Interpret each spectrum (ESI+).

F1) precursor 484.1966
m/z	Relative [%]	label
73.0293	1
82.9273	1
208.0109	1
252.1015	1
268.1337	2
270.1124	16	C16H16NO3+
296.1279	4	C18H18NO3+
299.0566	2
302.1388	4
314.1385	52	C18H20NO4+
328.1537	11	C19H22NO4+
335.3852	2
346.1646	100	C19H24NO5+
397.4095	1
408.1426	5	C23H22NO6+ (C3H8O2 lost)
452.1704	3
466.1883	2
484.1973	68	precursor
Tentative composition C26H30NO8+. Observed at 230 s.

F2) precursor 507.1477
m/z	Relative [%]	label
53.9306	1
56.9157	1
77.0328	1
121.0283	2	C7H5O2+
203.0524	15	C6H12NaO6+
327.0831	30	C16H16NaO6+
402.0785	2
489.1365	4	C22H26NaO11+ (H2O lost)
507.1469	100	precursor
Likely formula C22H28O12 ([M+Na]+, ion C22H28NaO12+). Observed at 210 s.
Ranked candidates for C22H28O12 [M+Na]+: O=C(OC1CC(O)(CO)C2C(OC3OC(CO)C(O)C(O)C3O)OC=CC12)c1ccc(O)cc1 (8%); 3,4-Dihydrocatalposide, O=C(OC1C2CCOC(OC3OC(CO)C(O)C(O)C3O)C2C2(CO)OC12)c1ccc(O)cc1 (4%); other (88%)

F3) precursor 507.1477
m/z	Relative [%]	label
137.0587	1
154.9284	1
163.8503	1
203.0525	18	C6H12NaO6+
327.0835	24	C16H16NaO6+
355.4067	1
390.2976	1
417.1164	1
489.1376	3	C22H26NaO11+ (H2O lost)
507.1472	100	precursor
Likely formula C22H28O12 ([M+Na]+, ion C22H28NaO12+). Observed at 224 s.
Ranked candidates for C22H28O12 [M+Na]+: O=C(OC1CC(O)(CO)C2C(OC3OC(CO)C(O)C(O)C3O)OC=CC12)c1ccc(O)cc1 (8%); 3,4-Dihydrocatalposide, O=C(OC1C2CCOC(OC3OC(CO)C(O)C(O)C3O)C2C2(CO)OC12)c1ccc(O)cc1 (4%); other (88%)

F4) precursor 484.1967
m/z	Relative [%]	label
226.0871	1
252.1013	1
258.8247	1
270.1121	16	C16H16NO3+
281.0471	2
296.1285	6	C18H18NO3+
299.0571	3
302.1387	6	C17H20NO4+
314.1385	57	C18H20NO4+
328.1539	10	C19H22NO4+
346.1647	100	C19H24NO5+
408.1430	4	C23H22NO6+ (C3H8O2 lost)
443.0970	1
452.1698	4	C25H26NO7+ (CH4O lost)
466.1825	1
484.1968	86	precursor
Tentative composition C26H30NO8+. Observed at 231 s.

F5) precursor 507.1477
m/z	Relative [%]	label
63.0395	1
203.0521	12	C6H12NaO6+
208.0856	1
327.0832	27	C16H16NaO6+
489.1368	2	C22H26NaO11+ (H2O lost)
507.1469	100	precursor
Likely formula C22H28O12 ([M+Na]+, ion C22H28NaO12+). Observed at 216 s.
Ranked candidates for C22H28O12 [M+Na]+: O=C(OC1CC(O)(CO)C2C(OC3OC(CO)C(O)C(O)C3O)OC=CC12)c1ccc(O)cc1 (8%); 3,4-Dihydrocatalposide, O=C(OC1C2CCOC(OC3OC(CO)C(O)C(O)C3O)C2C2(CO)OC12)c1ccc(O)cc1 (4%); other (88%)

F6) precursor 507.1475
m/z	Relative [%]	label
102.0226	1
203.0524	14	C6H12NaO6+
232.0464	1
281.3318	1
323.1104	1
327.0834	33	C16H16NaO6+
489.1349	2	C22H26NaO11+ (H2O lost)
507.1471	100	precursor
Likely formula C22H28O12 ([M+Na]+, ion C22H28NaO12+). Observed at 229 s.
Ranked candidates for C22H28O12 [M+Na]+: O=C(OC1CC(O)(CO)C2C(OC3OC(CO)C(O)C(O)C3O)OC=CC12)c1ccc(O)cc1 (8%); 3,4-Dihydrocatalposide, O=C(OC1C2CCOC(OC3OC(CO)C(O)C(O)C3O)C2C2(CO)OC12)c1ccc(O)cc1 (4%); other (88%)

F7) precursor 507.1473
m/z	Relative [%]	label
71.8832	1
163.9940	1
203.0525	16	C6H12NaO6+
248.9266	1
260.1073	1
323.1090	2	C14H20NaO7+
327.0833	35	C16H16NaO6+
346.1669	1
478.8925	1
489.1369	3	C22H26NaO11+ (H2O lost)
507.1465	100	precursor
Likely formula C22H28O12 ([M+Na]+, ion C22H28NaO12+). Observed at 230 s.
Ranked candidates for C22H28O12 [M+Na]+: O=C(OC1CC(O)(CO)C2C(OC3OC(CO)C(O)C(O)C3O)OC=CC12)c1ccc(O)cc1 (8%); 3,4-Dihydrocatalposide, O=C(OC1C2CCOC(OC3OC(CO)C(O)C(O)C3O)C2C2(CO)OC12)c1ccc(O)cc1 (4%); other (88%)

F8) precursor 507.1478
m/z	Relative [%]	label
129.1277	1
137.0581	1
201.0941	1
203.0526	14	C6H12NaO6+
327.0841	23	C16H16NaO6+
335.7875	1
369.1150	1	C15H22NaO9+
383.1348	1
417.1136	1
447.1253	1	C20H24NaO10+ (C2H4O2 lost)
489.1373	2	C22H26NaO11+ (H2O lost)
507.1473	100	precursor
Likely formula C22H28O12 ([M+Na]+, ion C22H28NaO12+). Observed at 225 s.
Ranked candidates for C22H28O12 [M+Na]+: O=C(OC1CC(O)(CO)C2C(OC3OC(CO)C(O)C(O)C3O)OC=CC12)c1ccc(O)cc1 (8%); 3,4-Dihydrocatalposide, O=C(OC1C2CCOC(OC3OC(CO)C(O)C(O)C3O)C2C2(CO)OC12)c1ccc(O)cc1 (4%); other (88%)

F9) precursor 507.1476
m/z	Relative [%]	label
71.0283	1
83.9694	1
110.9920	1
203.0526	15	C6H12NaO6+
222.0984	1
279.2242	1
327.0837	29	C16H16NaO6+
369.1133	2
447.1204	1
489.1393	3	C22H26NaO11+ (H2O lost)
507.1474	100	precursor
Likely formula C22H28O12 ([M+Na]+, ion C22H28NaO12+). Observed at 219 s.
Ranked candidates for C22H28O12 [M+Na]+: O=C(OC1CC(O)(CO)C2C(OC3OC(CO)C(O)C(O)C3O)OC=CC12)c1ccc(O)cc1 (8%); 3,4-Dihydrocatalposide, O=C(OC1C2CCOC(OC3OC(CO)C(O)C(O)C3O)C2C2(CO)OC12)c1ccc(O)cc1 (4%); other (88%)

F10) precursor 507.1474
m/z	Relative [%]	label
82.9327	1
203.0524	19	C6H12NaO6+
205.9277	1
327.0836	31	C16H16NaO6+
335.3774	3
391.4810	1
407.7728	1
472.0190	1
489.1353	3	C22H26NaO11+ (H2O lost)
507.1470	100	precursor
Likely formula C22H28O12 ([M+Na]+, ion C22H28NaO12+). Observed at 231 s.
Ranked candidates for C22H28O12 [M+Na]+: O=C(OC1CC(O)(CO)C2C(OC3OC(CO)C(O)C(O)C3O)OC=CC12)c1ccc(O)cc1 (8%); 3,4-Dihydrocatalposide, O=C(OC1C2CCOC(OC3OC(CO)C(O)C(O)C3O)C2C2(CO)OC12)c1ccc(O)cc1 (4%); other (88%)

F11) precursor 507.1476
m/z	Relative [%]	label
73.9421	1
153.8517	1
162.9334	1
203.0525	30	C6H12NaO6+
224.8232	1
327.0837	59	C16H16NaO6+
351.6740	1
417.1149	2
489.1451	1
507.1472	100	precursor
Likely formula C22H28O12 ([M+Na]+, ion C22H28NaO12+). Observed at 234 s.
Ranked candidates for C22H28O12 [M+Na]+: O=C(OC1CC(O)(CO)C2C(OC3OC(CO)C(O)C(O)C3O)OC=CC12)c1ccc(O)cc1 (8%); 3,4-Dihydrocatalposide, O=C(OC1C2CCOC(OC3OC(CO)C(O)C(O)C3O)C2C2(CO)OC12)c1ccc(O)cc1 (4%); other (88%)

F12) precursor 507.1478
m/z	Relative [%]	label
185.0418	2	C6H10NaO5+
203.0525	14	C6H12NaO6+
314.3623	2
322.3201	2
323.0731	4	C13H16NaO8+
327.0831	26	C16H16NaO6+
369.1157	4	C15H22NaO9+
421.4649	2
507.1472	100	precursor
Likely formula C22H28O12 ([M+Na]+, ion C22H28NaO12+). Observed at 209 s.
Ranked candidates for C22H28O12 [M+Na]+: O=C(OC1CC(O)(CO)C2C(OC3OC(CO)C(O)C(O)C3O)OC=CC12)c1ccc(O)cc1 (8%); 3,4-Dihydrocatalposide, O=C(OC1C2CCOC(OC3OC(CO)C(O)C(O)C3O)C2C2(CO)OC12)c1ccc(O)cc1 (4%); other (88%)

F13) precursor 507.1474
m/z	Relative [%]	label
172.2068	1
203.0524	21	C6H12NaO6+
251.7749	1
286.7828	1
327.0449	1
327.0836	30	C16H16NaO6+
406.3800	1
417.1143	3	C19H22NaO9+ (C3H6O3 lost)
489.1370	3	C22H26NaO11+ (H2O lost)
507.1470	100	precursor
Likely formula C22H28O12 ([M+Na]+, ion C22H28NaO12+). Observed at 232 s.
Ranked candidates for C22H28O12 [M+Na]+: O=C(OC1CC(O)(CO)C2C(OC3OC(CO)C(O)C(O)C3O)OC=CC12)c1ccc(O)cc1 (8%); 3,4-Dihydrocatalposide, O=C(OC1C2CCOC(OC3OC(CO)C(O)C(O)C3O)C2C2(CO)OC12)c1ccc(O)cc1 (4%); other (88%)

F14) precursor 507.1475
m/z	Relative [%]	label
83.8803	1
114.9554	1
148.1314	1
193.9330	1
203.0525	17	C6H12NaO6+
327.0836	27	C16H16NaO6+
369.1143	1	C15H22NaO9+
417.1131	1
489.1366	3	C22H26NaO11+ (H2O lost)
507.1470	100	precursor
Likely formula C22H28O12 ([M+Na]+, ion C22H28NaO12+). Observed at 221 s.
Ranked candidates for C22H28O12 [M+Na]+: O=C(OC1CC(O)(CO)C2C(OC3OC(CO)C(O)C(O)C3O)OC=CC12)c1ccc(O)cc1 (8%); 3,4-Dihydrocatalposide, O=C(OC1C2CCOC(OC3OC(CO)C(O)C(O)C3O)C2C2(CO)OC12)c1ccc(O)cc1 (4%); other (88%)

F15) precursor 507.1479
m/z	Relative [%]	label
203.0523	11	C6H12NaO6+
327.0835	18	C16H16NaO6+
417.1117	1
426.7298	1
489.1383	2	C22H26NaO11+ (H2O lost)
507.1471	100	precursor
Likely formula C22H28O12 ([M+Na]+, ion C22H28NaO12+). Observed at 222 s.
Ranked candidates for C22H28O12 [M+Na]+: O=C(OC1CC(O)(CO)C2C(OC3OC(CO)C(O)C(O)C3O)OC=CC12)c1ccc(O)cc1 (8%); 3,4-Dihydrocatalposide, O=C(OC1C2CCOC(OC3OC(CO)C(O)C(O)C3O)C2C2(CO)OC12)c1ccc(O)cc1 (4%); other (88%)

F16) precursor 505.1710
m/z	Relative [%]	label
85.0290	3
110.0664	2
137.0597	31	C8H9O2+
161.0597	8	C10H9O2+
189.0544	100	C11H9O3+
201.0539	7	C12H9O3+
257.0802	4
263.0727	12
297.1112	6	C18H17O4+
307.0946	4
325.1071	69	C19H17O5+
343.1177	33	C19H19O6+
351.1048	3
The ion is C25H29O11+. Observed at 224 s.

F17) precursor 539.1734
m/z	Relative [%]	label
205.0682	33	C6H14NaO6+
335.3666	10
335.4028	10
357.0947	18	C17H18NaO7+
359.1488	15
449.2904	6
454.3774	5
539.1728	100	precursor
Likely formula C23H32O13 ([M+Na]+, ion C23H32NaO13+). Observed at 234 s.

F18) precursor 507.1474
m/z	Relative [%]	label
121.0285	6	C7H5O2+
169.0026	2
203.0526	17	C6H12NaO6+
211.0519	2
249.1423	2
327.0841	26	C16H16NaO6+
369.1140	2	C15H22NaO9+
417.1177	2
463.5232	2
489.1381	3	C22H26NaO11+ (H2O lost)
507.1472	100	precursor
Likely formula C22H28O12 ([M+Na]+, ion C22H28NaO12+). Observed at 212 s.
Ranked candidates for C22H28O12 [M+Na]+: O=C(OC1CC(O)(CO)C2C(OC3OC(CO)C(O)C(O)C3O)OC=CC12)c1ccc(O)cc1 (8%); 3,4-Dihydrocatalposide, O=C(OC1C2CCOC(OC3OC(CO)C(O)C(O)C3O)C2C2(CO)OC12)c1ccc(O)cc1 (4%); other (88%)

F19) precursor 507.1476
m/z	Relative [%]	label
203.0524	18	C6H12NaO6+
327.0836	33	C16H16NaO6+
357.2769	1
369.1151	2	C15H22NaO9+
489.1357	3	C22H26NaO11+ (H2O lost)
507.1470	100	precursor
Likely formula C22H28O12 ([M+Na]+, ion C22H28NaO12+). Observed at 220 s.
Ranked candidates for C22H28O12 [M+Na]+: O=C(OC1CC(O)(CO)C2C(OC3OC(CO)C(O)C(O)C3O)OC=CC12)c1ccc(O)cc1 (8%); 3,4-Dihydrocatalposide, O=C(OC1C2CCOC(OC3OC(CO)C(O)C(O)C3O)C2C2(CO)OC12)c1ccc(O)cc1 (4%); other (88%)

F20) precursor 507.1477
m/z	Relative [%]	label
51.9603	1
54.9541	1
56.9141	1
152.0271	1
189.1295	2
203.0522	14	C6H12NaO6+
242.1385	2
327.0832	29	C16H16NaO6+
412.2516	2
425.3509	2
489.1347	3	C22H26NaO11+ (H2O lost)
507.1468	100	precursor
Likely formula C22H28O12 ([M+Na]+, ion C22H28NaO12+). Observed at 214 s.
Ranked candidates for C22H28O12 [M+Na]+: O=C(OC1CC(O)(CO)C2C(OC3OC(CO)C(O)C(O)C3O)OC=CC12)c1ccc(O)cc1 (8%); 3,4-Dihydrocatalposide, O=C(OC1C2CCOC(OC3OC(CO)C(O)C(O)C3O)C2C2(CO)OC12)c1ccc(O)cc1 (4%); other (88%)

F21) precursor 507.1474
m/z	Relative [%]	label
82.9209	1
137.0596	1
203.0525	20	C6H12NaO6+
323.1117	1
327.0836	36	C16H16NaO6+
333.1541	1
369.1134	1
417.1153	3	C19H22NaO9+ (C3H6O3 lost)
489.1355	3	C22H26NaO11+ (H2O lost)
507.1473	100	precursor
Likely formula C22H28O12 ([M+Na]+, ion C22H28NaO12+). Observed at 233 s.
Ranked candidates for C22H28O12 [M+Na]+: O=C(OC1CC(O)(CO)C2C(OC3OC(CO)C(O)C(O)C3O)OC=CC12)c1ccc(O)cc1 (8%); 3,4-Dihydrocatalposide, O=C(OC1C2CCOC(OC3OC(CO)C(O)C(O)C3O)C2C2(CO)OC12)c1ccc(O)cc1 (4%); other (88%)

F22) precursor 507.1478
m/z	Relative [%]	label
75.8921	1
158.1467	1
203.0526	10	C6H12NaO6+
237.8688	1
327.0836	20	C16H16NaO6+
472.4330	1
489.1356	3	C22H26NaO11+ (H2O lost)
507.1471	100	precursor
Likely formula C22H28O12 ([M+Na]+, ion C22H28NaO12+). Observed at 223 s.
Ranked candidates for C22H28O12 [M+Na]+: O=C(OC1CC(O)(CO)C2C(OC3OC(CO)C(O)C(O)C3O)OC=CC12)c1ccc(O)cc1 (8%); 3,4-Dihydrocatalposide, O=C(OC1C2CCOC(OC3OC(CO)C(O)C(O)C3O)C2C2(CO)OC12)c1ccc(O)cc1 (4%); other (88%)

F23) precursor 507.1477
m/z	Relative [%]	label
112.0493	2
121.0285	2	C7H5O2+
203.0524	16	C6H12NaO6+
296.8336	2
327.0840	27	C16H16NaO6+
335.4176	7
355.3202	2
489.1373	2	C22H26NaO11+ (H2O lost)
507.1473	100	precursor
Likely formula C22H28O12 ([M+Na]+, ion C22H28NaO12+). Observed at 211 s.
Ranked candidates for C22H28O12 [M+Na]+: O=C(OC1CC(O)(CO)C2C(OC3OC(CO)C(O)C(O)C3O)OC=CC12)c1ccc(O)cc1 (8%); 3,4-Dihydrocatalposide, O=C(OC1C2CCOC(OC3OC(CO)C(O)C(O)C3O)C2C2(CO)OC12)c1ccc(O)cc1 (4%); other (88%)

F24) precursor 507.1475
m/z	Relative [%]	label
137.0594	1
203.0524	29	C6H12NaO6+
327.0837	52	C16H16NaO6+
417.1174	2
489.1383	4	C22H26NaO11+ (H2O lost)
507.1471	100	precursor
Likely formula C22H28O12 ([M+Na]+, ion C22H28NaO12+). Observed at 234 s.
Ranked candidates for C22H28O12 [M+Na]+: O=C(OC1CC(O)(CO)C2C(OC3OC(CO)C(O)C(O)C3O)OC=CC12)c1ccc(O)cc1 (8%); 3,4-Dihydrocatalposide, O=C(OC1C2CCOC(OC3OC(CO)C(O)C(O)C3O)C2C2(CO)OC12)c1ccc(O)cc1 (4%); other (88%)

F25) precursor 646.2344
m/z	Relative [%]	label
79.9511	7
103.0543	32	C8H7+
106.0193	6
121.0287	19	C7H5O2+
121.0650	61	C8H9O+
127.0384	13	C6H7O3+
131.0491	59	C9H7O+
139.0386	9	C7H7O3+
145.0495	9	C6H9O4+
149.0596	100	C9H9O2+
163.0603	18	C6H11O5+
172.0894	7
211.0123	7
269.0795	66
287.0914	27	C16H15O5+
335.3538	10
335.3889	20
Likely formula C28H36O16 ([M+NH4]+, ion C28H40NO16+). Observed at 235 s.
Ranked candidates for C28H36O16 [M+NH4]+: O=C(OCC1=CC(OC2OC(CO)C(O)C(O)C2O)C2C=COC(OC3OC(CO)C(O)C(O)C3O)C12)c1ccc(O)cc1 (in silico) (7%); O=C(OCC1=CC(O)C2C=COC(OC3OC(COC4OC(CO)C(O)C(O)C4O)C(O)C(O)C3O)C12)c1ccc(O)cc1 (in silico) (3%); other (90%)

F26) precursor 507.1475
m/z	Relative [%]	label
81.0432	1
103.0174	1
107.8520	1
121.0291	2	C7H5O2+
168.0979	2
203.0530	17	C6H12NaO6+
242.2545	2
284.9485	2
327.0834	32	C16H16NaO6+
335.4031	5
338.1682	2
369.1129	2
507.1472	100	precursor
Likely formula C22H28O12 ([M+Na]+, ion C22H28NaO12+). Observed at 213 s.
Ranked candidates for C22H28O12 [M+Na]+: O=C(OC1CC(O)(CO)C2C(OC3OC(CO)C(O)C(O)C3O)OC=CC12)c1ccc(O)cc1 (8%); 3,4-Dihydrocatalposide, O=C(OC1C2CCOC(OC3OC(CO)C(O)C(O)C3O)C2C2(CO)OC12)c1ccc(O)cc1 (4%); other (88%)

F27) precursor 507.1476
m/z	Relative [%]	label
203.0527	12	C6H12NaO6+
327.0833	27	C16H16NaO6+
369.1127	2
486.4112	2
489.1370	3	C22H26NaO11+ (H2O lost)
507.1473	100	precursor
Likely formula C22H28O12 ([M+Na]+, ion C22H28NaO12+). Observed at 218 s.
Ranked candidates for C22H28O12 [M+Na]+: O=C(OC1CC(O)(CO)C2C(OC3OC(CO)C(O)C(O)C3O)OC=CC12)c1ccc(O)cc1 (8%); 3,4-Dihydrocatalposide, O=C(OC1C2CCOC(OC3OC(CO)C(O)C(O)C3O)C2C2(CO)OC12)c1ccc(O)cc1 (4%); other (88%)

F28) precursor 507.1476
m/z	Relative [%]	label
123.9756	1
137.0591	1
164.9770	1
171.9625	1
203.0524	11	C6H12NaO6+
301.2534	1
323.1092	1
327.0837	27	C16H16NaO6+
417.1157	1
459.1251	1
489.1361	4	C22H26NaO11+ (H2O lost)
507.1472	100	precursor
Likely formula C22H28O12 ([M+Na]+, ion C22H28NaO12+). Observed at 228 s.
Ranked candidates for C22H28O12 [M+Na]+: O=C(OC1CC(O)(CO)C2C(OC3OC(CO)C(O)C(O)C3O)OC=CC12)c1ccc(O)cc1 (8%); 3,4-Dihydrocatalposide, O=C(OC1C2CCOC(OC3OC(CO)C(O)C(O)C3O)C2C2(CO)OC12)c1ccc(O)cc1 (4%); other (88%)

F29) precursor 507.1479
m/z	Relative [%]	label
137.0602	1
139.9293	1
203.0526	14	C6H12NaO6+
323.1096	1
327.0837	21	C16H16NaO6+
369.1127	1
417.1151	1	C19H22NaO9+ (C3H6O3 lost)
447.1255	1
449.4106	1
489.1378	2	C22H26NaO11+ (H2O lost)
507.1474	100	precursor
Likely formula C22H28O12 ([M+Na]+, ion C22H28NaO12+). Observed at 226 s.
Ranked candidates for C22H28O12 [M+Na]+: O=C(OC1CC(O)(CO)C2C(OC3OC(CO)C(O)C(O)C3O)OC=CC12)c1ccc(O)cc1 (8%); 3,4-Dihydrocatalposide, O=C(OC1C2CCOC(OC3OC(CO)C(O)C(O)C3O)C2C2(CO)OC12)c1ccc(O)cc1 (4%); other (88%)

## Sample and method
Sample origin: Vitex agnus-castus
Acquired on: Orbitrap Fusion
Material: stem
Setting: botanical garden, adult live plants
Project: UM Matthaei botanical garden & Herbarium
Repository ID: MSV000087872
